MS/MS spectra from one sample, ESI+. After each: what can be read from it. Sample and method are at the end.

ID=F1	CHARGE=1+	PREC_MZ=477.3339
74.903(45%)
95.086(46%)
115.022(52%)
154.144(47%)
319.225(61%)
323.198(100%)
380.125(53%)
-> No annotation. Retention time: 470 s.

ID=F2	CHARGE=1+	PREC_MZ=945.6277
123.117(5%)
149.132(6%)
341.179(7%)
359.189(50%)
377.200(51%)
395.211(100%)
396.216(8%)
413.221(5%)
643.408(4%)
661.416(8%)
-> Unknown. Retention time: 450 s.

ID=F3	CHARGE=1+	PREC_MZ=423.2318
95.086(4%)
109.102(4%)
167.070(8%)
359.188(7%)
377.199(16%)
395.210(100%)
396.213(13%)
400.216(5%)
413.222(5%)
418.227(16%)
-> No confident match or formula. Retention time: 443 s.

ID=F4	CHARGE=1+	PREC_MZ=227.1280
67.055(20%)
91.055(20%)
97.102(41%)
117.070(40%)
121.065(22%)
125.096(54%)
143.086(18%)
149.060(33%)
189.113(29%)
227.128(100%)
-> Fragment formulas: 149.060 C9H9O2+, 125.096 C8H13O+, 117.070 C9H9+, 97.102 C7H13+. The ion is C12H19O4+. (p = 0.93). Retention time: 420 s.

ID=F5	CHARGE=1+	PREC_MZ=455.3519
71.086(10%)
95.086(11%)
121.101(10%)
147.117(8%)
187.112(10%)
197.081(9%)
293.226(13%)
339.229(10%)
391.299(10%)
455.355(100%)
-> Assigned ions: 391.299 C28H39O+, 293.226 C22H29+, 95.086 C7H11+, 71.086 C5H11+. The ion is C30H47O3+. (p = 0.99). Retention time: 470 s.

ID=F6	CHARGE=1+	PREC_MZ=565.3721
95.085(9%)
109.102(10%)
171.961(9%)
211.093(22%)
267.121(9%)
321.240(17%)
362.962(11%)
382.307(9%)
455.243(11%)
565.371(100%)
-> Unassigned. Retention time: 415 s.

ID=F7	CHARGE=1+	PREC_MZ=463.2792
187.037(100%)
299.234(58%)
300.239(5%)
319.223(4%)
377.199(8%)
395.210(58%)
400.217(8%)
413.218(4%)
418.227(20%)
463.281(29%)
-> Unknown. Retention time: 444 s.

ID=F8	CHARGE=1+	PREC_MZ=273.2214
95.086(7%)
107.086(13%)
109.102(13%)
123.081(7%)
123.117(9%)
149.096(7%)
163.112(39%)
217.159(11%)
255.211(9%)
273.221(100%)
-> Fragments: 163.112 C11H15O+, 109.102 C8H13+, 107.086 C8H11+. The ion is C19H29O+. (p = 1.00). Retention time: 448 s.

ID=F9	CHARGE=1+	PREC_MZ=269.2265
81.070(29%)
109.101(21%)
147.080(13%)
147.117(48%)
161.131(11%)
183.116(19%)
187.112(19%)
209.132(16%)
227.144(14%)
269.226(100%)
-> Main product ions: 183.116 C14H15+, 147.117 C11H15+, 109.101 C8H13+, 81.070 C6H9+. The ion is C20H29+. (p = 0.96). Retention time: 439 s.
Structure candidates, most likely first: C=C1C=C2C=CC3C(CCC4(C)C(C)CCC34)C2CC1 as [M+H]+: 10%; CC(C=CC1C(C)=CCCC1(C)C)=CC=CC(C)=CCO as [M+H-H2O]+: 5%; none of these: 85%

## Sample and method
Mass spectrometer: Q Exactive
Sample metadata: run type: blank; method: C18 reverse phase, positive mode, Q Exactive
Project: ONR Primary - Stool and Plasma
Tags: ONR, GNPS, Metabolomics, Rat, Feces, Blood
